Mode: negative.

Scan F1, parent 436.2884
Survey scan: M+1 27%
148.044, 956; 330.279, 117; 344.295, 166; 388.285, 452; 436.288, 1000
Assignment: C25H42NO3S-; most likely C25H43NO3S as [M-H]-. No structure assigned. Confidence 0.96. Retention time: 397 s. Energy setting: 30.
Peak assignments: 148.044 = C5H10NO2S-; 330.279 = C22H36NO-; 344.295 = C23H38NO- (C2H4O2S lost); 388.285 = C24H38NO3- (CH4S lost); 436.288 = C25H42NO3S- precursor

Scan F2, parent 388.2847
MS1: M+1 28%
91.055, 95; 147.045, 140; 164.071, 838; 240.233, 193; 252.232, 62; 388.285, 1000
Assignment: Ion formula C24H38NO3-; adduct and structure open. Confidence 1.00. Co-elutes with F1, which gives this ion as a fragment: possibly formed in the source. Retention time: 397 s. Energy setting: 30.
Peak assignments: 91.055 = C7H7-; 147.045 = C9H7O2-; 164.071 = C9H10NO2-; 240.233 = C15H30NO-; 252.232 = C16H30NO-; 388.285 = C24H38NO3- precursor

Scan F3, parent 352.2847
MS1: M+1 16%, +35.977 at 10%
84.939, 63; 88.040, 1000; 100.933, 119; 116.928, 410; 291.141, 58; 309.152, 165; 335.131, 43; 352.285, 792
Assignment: C21H38NO3-; most likely C21H39NO3 as [M-H]-. No structure assigned. Confidence 0.97. Retention time: 400 s. Energy setting: 30.
Peak assignments: 88.040 = C3H6NO2-; 352.285 = C21H38NO3- precursor

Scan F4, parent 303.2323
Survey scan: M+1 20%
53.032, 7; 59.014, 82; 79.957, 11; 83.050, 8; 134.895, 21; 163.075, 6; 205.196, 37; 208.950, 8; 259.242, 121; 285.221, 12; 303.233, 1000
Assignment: Ion formula C20H31O2-; adduct and structure open. May be an in-source fragment. Confidence 1.00. Retention time: 401 s. Energy setting: 30.
Peak assignments: 59.014 = C2H3O2-; 83.050 = C5H7O-; 205.196 = C15H25- (C5H6O2 lost); 259.242 = C19H31- (CO2 lost); 285.221 = C20H29O- (H2O lost); 303.233 = C20H31O2- precursor

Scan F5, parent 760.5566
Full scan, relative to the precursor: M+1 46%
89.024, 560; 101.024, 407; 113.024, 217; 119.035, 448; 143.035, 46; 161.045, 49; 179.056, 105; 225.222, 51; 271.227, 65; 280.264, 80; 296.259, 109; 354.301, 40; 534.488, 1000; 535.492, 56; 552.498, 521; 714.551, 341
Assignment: Ion formula C41H78NO11-; adduct and structure open. Confidence 0.99. Retention time: 401 s. Energy setting: 30.
Peak assignments: 89.024 = C3H5O3-; 101.024 = C4H5O3-; 113.024 = C5H5O3-; 119.035 = C4H7O4-; 143.035 = C6H7O4-; 161.045 = C6H9O5-; 179.056 = C6H11O6-; 225.222 = C15H29O-; 271.227 = C16H31O3-; 280.264 = C18H34NO-; 296.259 = C18H34NO2-; 354.301 = C21H40NO3-; 534.488 = C34H64NO3-; 552.498 = C34H66NO4-; 714.551 = C40H76NO9- (CH2O2 lost)

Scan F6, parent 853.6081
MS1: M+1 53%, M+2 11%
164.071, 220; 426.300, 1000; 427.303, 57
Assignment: Ion formula C54H81N2O6-; adduct and structure open. Confidence 0.91. Retention time: 401 s. Energy setting: 30.
Peak assignments: 164.071 = C9H10NO2-; 426.300 = C27H40NO3-

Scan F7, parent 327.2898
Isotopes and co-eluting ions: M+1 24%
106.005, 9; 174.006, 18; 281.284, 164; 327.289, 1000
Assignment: Ion formula C20H39O3-; adduct and structure open. Confidence 1.00. Retention time: 401 s. Energy setting: 30.
Peak assignments: 281.284 = C19H37O- (CH2O2 lost); 327.289 = C20H39O3- precursor

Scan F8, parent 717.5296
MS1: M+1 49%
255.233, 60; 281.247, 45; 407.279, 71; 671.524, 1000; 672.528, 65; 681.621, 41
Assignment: Ion formula probably C43H73O8-. Confidence 0.84. Retention time: 404 s. Energy setting: 30.
Peak assignments: 255.233 = C16H31O2-; 281.247 = C18H33O2-; 407.279 = C24H39O5-; 671.524 = C42H71O6- (CH2O2 lost)

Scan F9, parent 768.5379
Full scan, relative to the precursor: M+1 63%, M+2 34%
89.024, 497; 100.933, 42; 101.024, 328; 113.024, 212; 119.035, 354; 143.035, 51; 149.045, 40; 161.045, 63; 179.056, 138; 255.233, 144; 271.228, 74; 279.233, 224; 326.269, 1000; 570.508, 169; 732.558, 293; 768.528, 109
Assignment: C40H79ClNO10-; most likely C40H79NO10 as [M+Cl]-. No structure assigned. Confidence 0.92. Retention time: 404 s. Energy setting: 30.
Peak assignments: 89.024 = C3H5O3-; 101.024 = C4H5O3-; 113.024 = C5H5O3-; 119.035 = C4H7O4-; 143.035 = C6H7O4-; 149.045 = C5H9O5-; 161.045 = C6H9O5-; 179.056 = C6H11O6-; 255.233 = C16H31O2-; 271.228 = C16H31O3-; 279.233 = C18H31O2-; 326.269 = C19H36NO3-; 570.508 = C34H68NO5-

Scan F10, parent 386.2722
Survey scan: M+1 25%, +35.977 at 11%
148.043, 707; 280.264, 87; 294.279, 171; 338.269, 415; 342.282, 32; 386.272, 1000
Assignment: [M-H]- of C21H41NO3S: Met-C16:0, CCCCCCCCCCCCCCCC(=O)NC(CCSC)C(=O)O, or an isomer much like it. Confidence 0.94. Retention time: 405 s. Energy setting: 30.
Peak assignments: 148.043 = C5H10NO2S-; 280.264 = C18H34NO-; 294.279 = C19H36NO- (C2H4O2S lost); 338.269 = C20H36NO3- (CH4S lost); 342.282 = C20H40NOS- (CO2 lost); 386.272 = C21H40NO3S- precursor
Candidates for C21H41NO3S [M-H]-, with the chance of each: Met-C16:0, CCCCCCCCCCCCCCCC(=O)NC(CCSC)C(=O)O (0.94); something else (0.06)

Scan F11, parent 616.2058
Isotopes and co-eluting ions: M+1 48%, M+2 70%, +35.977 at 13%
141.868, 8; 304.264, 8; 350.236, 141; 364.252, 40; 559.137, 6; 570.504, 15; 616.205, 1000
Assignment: Unassigned. Retention time: 406 s. Energy setting: 30.

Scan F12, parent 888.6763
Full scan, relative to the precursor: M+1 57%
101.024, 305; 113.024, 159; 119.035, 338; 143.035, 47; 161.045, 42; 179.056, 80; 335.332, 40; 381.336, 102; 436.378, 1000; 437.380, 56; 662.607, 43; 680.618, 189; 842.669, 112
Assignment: Ion formula C49H94NO12-; adduct and structure open. Confidence 0.99. Retention time: 407 s. Energy setting: 30.
Peak assignments: 101.024 = C4H5O3-; 113.024 = C5H5O3-; 119.035 = C4H7O4-; 143.035 = C6H7O4-; 161.045 = C6H9O5-; 179.056 = C6H11O6-; 335.332 = C23H43O-; 381.336 = C24H45O3-; 436.378 = C27H50NO3-; 662.607 = C42H80NO4-; 680.618 = C42H82NO5-; 842.669 = C48H92NO10- (CH2O2 lost)

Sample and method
Organism: Mus musculus
Acquired on: Thermo Orbitrap Exploris 120
Dose: 0 mg/kg
Treatment: saline control (gavage)
Time: 8 weeks
Material: ileal contents
Extract: 80% methanol-water
Strain: C57BL/6J
Project: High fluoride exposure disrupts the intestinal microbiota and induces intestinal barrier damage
